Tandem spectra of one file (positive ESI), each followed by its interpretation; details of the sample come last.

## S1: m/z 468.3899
133.0862(100);283.1756(63) = C12H27O7+;177.1125(30);239.1495(10) = C10H23O6+;195.1231(9) = C8H19O5+;151.0969(3);221.1389(2)
Call: Likely formula C24H50O7 ([M+NH4]+, ion C24H54NO7+). (p = 0.96). RT = 423 s.
Candidates for C24H50O7 [M+NH4]+, with the chance of each: Hexaethylene glycol monododecyl ether, CCCCCCCCCCCCOCCOCCOCCOCCOCCOCCO: 0.30 | CCCCCCCCCCC(C)OCCOCCOCCOCCOCCOCCO (in silico): 0.07 | CC(C)CC(C)CC(CC(C)C)OCCOCCOCCOCCOCCOCCO: 0.07 | not listed: 0.56

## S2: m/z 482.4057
133.0863(100);283.1758(43) = C12H27O7+;177.1126(28);239.1496(9) = C10H23O6+;195.1233(8) = C8H19O5+;151.0970(3);221.1389(2)
Call: Likely formula C25H52O7 ([M+NH4]+, ion C25H56NO7+). (p = 0.90). RT = 459 s.
Candidates for C25H52O7 [M+NH4]+, with the chance of each: CCCCCCCCCCCCCOCCOCCOCCOCCOCCOCCO: 0.24 | CCCCCCCCCCCC(C)OCCOCCOCCOCCOCCOCCO (in silico): 0.08 | not listed: 0.68

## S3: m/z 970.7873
259.2426(100) = C19H31+;177.1643(91) = C13H21+;649.5208(60) = C43H69O4+;189.1643(40) = C14H21+;647.5058(18) = C43H67O4+;261.2585(15) = C19H33+;135.1173(15) = C10H15+;361.2742(13) = C23H37O3+;205.1960(9) = C15H25+;163.1484(9) = C12H19+
Call: Lipid: TG 60:11 (C63H100O6, [M+NH4]+). Only the total of carbons and double bonds is known. RT = 1740 s

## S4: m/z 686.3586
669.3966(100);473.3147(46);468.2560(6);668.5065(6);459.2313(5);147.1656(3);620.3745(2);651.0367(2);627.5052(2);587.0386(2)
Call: No confident match or formula. RT = 496 s

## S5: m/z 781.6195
781.6187(100) = C43H87N2NaO6P+ (precursor);598.5551(82);722.5479(36) = C40H78NNaO6P+;146.9823(9) = C2H5NaO4P+;558.5620(2);576.5742(2);236.2378(1)
Call: Likely formula C43H87N2O6P ([M+Na]+, ion C43H87N2NaO6P+). Class: Sphingolipids. (p = 0.95). RT = 1318 s

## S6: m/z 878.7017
184.0737(100) = C5H15NO4P+;311.2953(33) = C20H39O2+;312.2987(28);313.3017(6);125.0001(4)
Call: ether phosphatidylcholine; PC O-44:5; C52H96NO7P; [M+H]+. RT = 1426 s

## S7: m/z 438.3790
133.0862(100);239.1495(84) = C10H23O6+;177.1125(16);151.0969(11) = C6H15O4+;195.1230(10) = C8H19O5+;103.0387(1)
Call: Likely formula C23H48O6 ([M+NH4]+, ion C23H52NO6+). (p = 0.92). RT = 480 s.
Candidates for C23H48O6 [M+NH4]+, with the chance of each: 2-[2-[2-[2-(2-tridecoxyethoxy)ethoxy]ethoxy]ethoxy]ethanol, CCCCCCCCCCCCCOCCOCCOCCOCCOCCO: 0.13 | CCCCCCCCCCCC(C)OCCOCCOCCOCCOCCO (in silico): 0.12 | not listed: 0.75

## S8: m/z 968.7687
645.4888(100) = C43H65O4+;173.1327(98) = C13H17+;177.1643(90) = C13H21+;259.2425(89) = C19H31+;261.2579(87) = C19H33+;255.2110(52) = C19H27+;109.1013(40) = C8H13+;205.1956(36) = C15H25+;95.0854(31) = C7H11+;111.1169(30) = C8H15+
Call: Lipid: TG 60:12 (C63H98O6, [M+NH4]+). RT = 1675 s

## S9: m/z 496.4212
133.0862(100);283.1756(58) = C12H27O7+;177.1125(31);239.1494(10) = C10H23O6+;195.1231(8) = C8H19O5+;151.0968(2);221.1390(2);103.0754(2)
Call: Likely formula C26H54O7 ([M+NH4]+, ion C26H58NO7+). Class: Organooxygen compounds. (p = 0.96). RT = 504 s.
Candidates for C26H54O7 [M+NH4]+, with the chance of each: 3,6,9,12,15,18-Hexaoxadotriacontan-1-ol, CCCCCCCCCCCCCCOCCOCCOCCOCCOCCOCCO: 0.43 | CCCCCCCCCCCCC(C)OCCOCCOCCOCCOCCOCCO (in silico): 0.07 | not listed: 0.50

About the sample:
Sample origin: Homo sapiens
MS platform: LTQ Velos ETD
Clinical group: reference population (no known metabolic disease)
Method: lipidomics LC-MS/MS positive mode
Material: cerebrospinal fluid
Dataset: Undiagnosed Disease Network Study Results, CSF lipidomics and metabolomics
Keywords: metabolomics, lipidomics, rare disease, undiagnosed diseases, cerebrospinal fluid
